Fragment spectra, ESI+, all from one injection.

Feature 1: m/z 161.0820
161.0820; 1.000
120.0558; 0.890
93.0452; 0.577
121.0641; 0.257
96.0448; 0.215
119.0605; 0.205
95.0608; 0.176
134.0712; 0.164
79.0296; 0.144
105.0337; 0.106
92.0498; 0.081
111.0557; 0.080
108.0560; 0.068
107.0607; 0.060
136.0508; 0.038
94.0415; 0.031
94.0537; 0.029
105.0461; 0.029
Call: The ion is C8H9N4+. Confidence 0.97. Elutes at 0.2 min.
Peak formulas, by exact mass: m/z 79.0296 C4H3N2+ loss of C4H6N2; m/z 92.0498 C6H6N+ loss of C2H3N3; m/z 93.0452 C5H5N2+ loss of C3H4N2; m/z 95.0608 C5H7N2+ loss of C3H2N2; m/z 107.0607 C6H7N2+ loss of C2H2N2; m/z 108.0560 C5H6N3+ loss of C3H3N; m/z 119.0605 C7H7N2+ loss of CH2N2; m/z 120.0558 C6H6N3+ loss of C2H3N; m/z 121.0641 C6H7N3+•; m/z 134.0712 C7H8N3+ loss of HCN; m/z 161.0820 C8H9N4+ precursor

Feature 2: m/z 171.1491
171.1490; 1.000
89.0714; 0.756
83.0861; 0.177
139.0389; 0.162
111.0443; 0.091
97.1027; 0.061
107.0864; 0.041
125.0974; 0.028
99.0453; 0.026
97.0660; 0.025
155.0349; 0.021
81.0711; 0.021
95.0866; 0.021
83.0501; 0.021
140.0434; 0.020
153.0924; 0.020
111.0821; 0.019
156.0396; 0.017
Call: Likely formula C9H18N2O ([M+H]+, ion C9H19N2O+). Confidence 0.91. Elutes at 0.2 min.
Structure candidates for C9H18N2O [M+H]+, most likely first: 3-Cyclohexyl-1,1-dimethylurea, CN(C)C(=O)NC1CCCCC1 25%; 1-Cyclohexyl-3-ethylurea, CCNC(=O)NC1CCCCC1 5%; not listed 70%
Peak formulas, by exact mass: m/z 83.0861 C6H11+ loss of C3H8N2O; m/z 89.0714 C3H9N2O+ loss of C6H10; m/z 107.0864 C8H11+ loss of CH8N2O; m/z 171.1490 C9H19N2O+ precursor

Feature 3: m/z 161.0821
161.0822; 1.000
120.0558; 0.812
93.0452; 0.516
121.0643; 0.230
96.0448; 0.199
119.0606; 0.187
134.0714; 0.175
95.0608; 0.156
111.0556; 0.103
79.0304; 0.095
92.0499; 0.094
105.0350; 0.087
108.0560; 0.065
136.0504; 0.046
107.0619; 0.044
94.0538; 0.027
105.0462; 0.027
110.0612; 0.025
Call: The ion is C8H9N4+. Confidence 0.97. Elutes at 0.2 min.
Peak formulas, by exact mass: m/z 92.0499 C6H6N+ loss of C2H3N3; m/z 93.0452 C5H5N2+ loss of C3H4N2; m/z 95.0608 C5H7N2+ loss of C3H2N2; m/z 108.0560 C5H6N3+ loss of C3H3N; m/z 119.0606 C7H7N2+ loss of CH2N2; m/z 120.0558 C6H6N3+ loss of C2H3N; m/z 121.0643 C6H7N3+•; m/z 134.0714 C7H8N3+ loss of HCN; m/z 161.0822 C8H9N4+ precursor

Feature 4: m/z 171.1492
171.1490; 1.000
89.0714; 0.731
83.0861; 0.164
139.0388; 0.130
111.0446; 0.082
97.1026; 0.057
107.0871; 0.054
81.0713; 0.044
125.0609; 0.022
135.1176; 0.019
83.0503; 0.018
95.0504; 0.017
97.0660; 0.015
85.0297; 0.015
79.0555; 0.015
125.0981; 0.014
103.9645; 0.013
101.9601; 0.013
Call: Likely formula C9H18N2O ([M+H]+, ion C9H19N2O+). Confidence 0.90. Elutes at 0.3 min.
Structure candidates for C9H18N2O [M+H]+, most likely first: 3-Cyclohexyl-1,1-dimethylurea, CN(C)C(=O)NC1CCCCC1 25%; 1-Cyclohexyl-3-ethylurea, CCNC(=O)NC1CCCCC1 5%; not listed 70%
Peak formulas, by exact mass: m/z 83.0861 C6H11+ loss of C3H8N2O; m/z 89.0714 C3H9N2O+ loss of C6H10; m/z 171.1490 C9H19N2O+ precursor

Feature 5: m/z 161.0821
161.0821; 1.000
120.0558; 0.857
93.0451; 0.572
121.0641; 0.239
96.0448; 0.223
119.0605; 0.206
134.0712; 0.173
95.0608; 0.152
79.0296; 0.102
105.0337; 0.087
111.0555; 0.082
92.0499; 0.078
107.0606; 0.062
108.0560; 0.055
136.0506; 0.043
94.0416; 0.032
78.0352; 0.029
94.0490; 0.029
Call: The ion is C8H9N4+. Confidence 0.97. Elutes at 0.3 min.
Peak formulas, by exact mass: m/z 79.0296 C4H3N2+ loss of C4H6N2; m/z 92.0499 C6H6N+ loss of C2H3N3; m/z 93.0451 C5H5N2+ loss of C3H4N2; m/z 95.0608 C5H7N2+ loss of C3H2N2; m/z 107.0606 C6H7N2+ loss of C2H2N2; m/z 108.0560 C5H6N3+ loss of C3H3N; m/z 119.0605 C7H7N2+ loss of CH2N2; m/z 120.0558 C6H6N3+ loss of C2H3N; m/z 121.0641 C6H7N3+•; m/z 134.0712 C7H8N3+ loss of HCN; m/z 161.0821 C8H9N4+ precursor

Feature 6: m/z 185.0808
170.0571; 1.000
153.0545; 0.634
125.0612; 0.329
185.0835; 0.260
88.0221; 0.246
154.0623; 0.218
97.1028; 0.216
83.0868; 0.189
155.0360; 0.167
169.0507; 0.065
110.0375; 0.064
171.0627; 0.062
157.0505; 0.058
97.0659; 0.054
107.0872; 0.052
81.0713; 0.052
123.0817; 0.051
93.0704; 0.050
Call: Likely formula C9H12O4 ([M+H]+, ion C9H13O4+). Class: Phenols. Confidence 0.99. Elutes at 0.4 min.
Peak formulas, by exact mass: m/z 93.0704 C7H9+ loss of C2H4O4; m/z 153.0545 C8H9O3+ loss of CH4O; m/z 154.0623 C8H10O3+•; m/z 157.0505 C7H9O4+ loss of C2H4; m/z 170.0571 C8H10O4+•

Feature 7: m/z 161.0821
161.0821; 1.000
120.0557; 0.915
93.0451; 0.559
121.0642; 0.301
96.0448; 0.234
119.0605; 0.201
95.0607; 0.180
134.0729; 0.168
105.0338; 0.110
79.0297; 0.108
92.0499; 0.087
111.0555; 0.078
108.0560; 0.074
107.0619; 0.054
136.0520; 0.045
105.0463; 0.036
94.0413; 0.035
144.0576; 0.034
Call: The ion is C8H9N4+. Confidence 0.97. Elutes at 0.4 min.
Peak formulas, by exact mass: m/z 79.0297 C4H3N2+ loss of C4H6N2; m/z 92.0499 C6H6N+ loss of C2H3N3; m/z 93.0451 C5H5N2+ loss of C3H4N2; m/z 95.0607 C5H7N2+ loss of C3H2N2; m/z 108.0560 C5H6N3+ loss of C3H3N; m/z 119.0605 C7H7N2+ loss of CH2N2; m/z 120.0557 C6H6N3+ loss of C2H3N; m/z 121.0642 C6H7N3+•; m/z 161.0821 C8H9N4+ precursor

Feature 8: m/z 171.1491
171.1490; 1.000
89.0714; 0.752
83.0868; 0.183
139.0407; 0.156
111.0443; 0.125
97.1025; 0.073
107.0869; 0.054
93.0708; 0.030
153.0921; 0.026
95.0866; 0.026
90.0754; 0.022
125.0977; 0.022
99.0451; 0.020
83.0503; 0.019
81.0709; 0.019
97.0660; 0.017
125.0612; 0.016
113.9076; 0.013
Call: Likely formula C9H18N2O ([M+H]+, ion C9H19N2O+). Confidence 0.91. Elutes at 0.5 min.
Structure candidates for C9H18N2O [M+H]+, most likely first: 3-Cyclohexyl-1,1-dimethylurea, CN(C)C(=O)NC1CCCCC1 25%; 1-Cyclohexyl-3-ethylurea, CCNC(=O)NC1CCCCC1 5%; not listed 70%
Peak formulas, by exact mass: m/z 89.0714 C3H9N2O+ loss of C6H10; m/z 93.0708 C7H9+ loss of C2H10N2O; m/z 171.1490 C9H19N2O+ precursor

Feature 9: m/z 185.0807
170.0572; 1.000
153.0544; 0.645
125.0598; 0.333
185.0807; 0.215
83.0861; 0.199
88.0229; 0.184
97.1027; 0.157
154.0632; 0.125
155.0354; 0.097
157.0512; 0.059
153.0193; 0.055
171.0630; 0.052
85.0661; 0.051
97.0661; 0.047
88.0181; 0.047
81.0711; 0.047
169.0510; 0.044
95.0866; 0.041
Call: Likely formula C9H12O4 ([M+H]+, ion C9H13O4+). Confidence 0.98. Elutes at 0.5 min.
Peak formulas, by exact mass: m/z 83.0861 C6H11+ loss of C3H2O4; m/z 95.0866 C7H11+ loss of C2H2O4; m/z 125.0598 C7H9O2+ loss of C2H4O2; m/z 153.0544 C8H9O3+ loss of CH4O; m/z 154.0632 C8H10O3+•; m/z 170.0572 C8H10O4+•; m/z 185.0807 C9H13O4+ precursor

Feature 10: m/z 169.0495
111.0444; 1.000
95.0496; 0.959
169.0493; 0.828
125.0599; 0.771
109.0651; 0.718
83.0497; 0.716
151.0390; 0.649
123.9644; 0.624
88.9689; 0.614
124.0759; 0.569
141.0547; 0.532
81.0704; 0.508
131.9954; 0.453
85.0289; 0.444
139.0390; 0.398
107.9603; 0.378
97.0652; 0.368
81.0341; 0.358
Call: The ion is C8H9O4+. Confidence 1.00. Elutes at 0.5 min.
Peak formulas, by exact mass: m/z 81.0341 C5H5O+ loss of C3H4O3; m/z 81.0704 C6H9+ loss of C2O4; m/z 83.0497 C5H7O+ loss of C3H2O3; m/z 85.0289 C4H5O2+ loss of C4H4O2; m/z 95.0496 C6H7O+ loss of C2H2O3; m/z 97.0652 C6H9O+ loss of C2O3; m/z 111.0444 C6H7O2+ loss of C2H2O2; m/z 125.0599 C7H9O2+ loss of CO2; m/z 139.0390 C7H7O3+ loss of CH2O; m/z 141.0547 C7H9O3+ loss of CO; m/z 151.0390 C8H7O3+ loss of H2O; m/z 169.0493 C8H9O4+ precursor

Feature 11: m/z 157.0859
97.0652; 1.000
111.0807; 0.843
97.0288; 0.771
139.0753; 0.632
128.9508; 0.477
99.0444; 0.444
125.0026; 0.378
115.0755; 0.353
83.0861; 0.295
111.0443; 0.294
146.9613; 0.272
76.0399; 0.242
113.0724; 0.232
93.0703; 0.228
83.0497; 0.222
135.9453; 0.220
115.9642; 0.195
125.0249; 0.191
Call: Likely formula C8H12O3 ([M+H]+, ion C8H13O3+). Confidence 0.91. Elutes at 0.6 min.
Peak formulas, by exact mass: m/z 83.0497 C5H7O+ loss of C3H6O2; m/z 83.0861 C6H11+ loss of C2H2O3; m/z 93.0703 C7H9+ loss of CH2O2 + H2O; m/z 97.0288 C5H5O2+ loss of C3H8O; m/z 97.0652 C6H9O+ loss of C2H4O2; m/z 99.0444 C5H7O2+ loss of C3H6O; m/z 111.0443 C6H7O2+ loss of C2H6O; m/z 111.0807 C7H11O+ loss of CH2O2; m/z 115.0755 C6H11O2+ loss of C2H2O; m/z 139.0753 C8H11O2+ loss of H2O

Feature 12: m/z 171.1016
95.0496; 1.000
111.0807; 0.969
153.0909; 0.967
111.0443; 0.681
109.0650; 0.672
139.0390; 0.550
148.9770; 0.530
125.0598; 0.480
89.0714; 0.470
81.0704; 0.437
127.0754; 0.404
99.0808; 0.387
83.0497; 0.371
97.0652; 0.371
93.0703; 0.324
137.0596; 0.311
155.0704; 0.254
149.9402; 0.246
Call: The ion is C9H15O3+. Confidence 1.00. Elutes at 0.7 min.
Peak formulas, by exact mass: m/z 81.0704 C6H9+ loss of C3H6O3; m/z 83.0497 C5H7O+ loss of C4H8O2; m/z 93.0703 C7H9+ loss of C2H6O3; m/z 95.0496 C6H7O+ loss of C3H8O2; m/z 97.0652 C6H9O+ loss of C3H6O2; m/z 99.0808 C6H11O+ loss of C3H4O2; m/z 109.0650 C7H9O+ loss of C2H6O2; m/z 111.0443 C6H7O2+ loss of C3H8O; m/z 111.0807 C7H11O+ loss of C2H4O2; m/z 125.0598 C7H9O2+ loss of C2H6O; m/z 127.0754 C7H11O2+ loss of C2H4O; m/z 137.0596 C8H9O2+ loss of CH6O; m/z 155.0704 C8H11O3+ loss of CH4

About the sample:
Listed for the study as a whole: Homo sapiens, environmental samples
Mass spectrometer: Orbitrap (Q-Exactive)
Preparation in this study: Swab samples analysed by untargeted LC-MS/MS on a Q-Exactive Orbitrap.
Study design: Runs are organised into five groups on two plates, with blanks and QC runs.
Material: swab
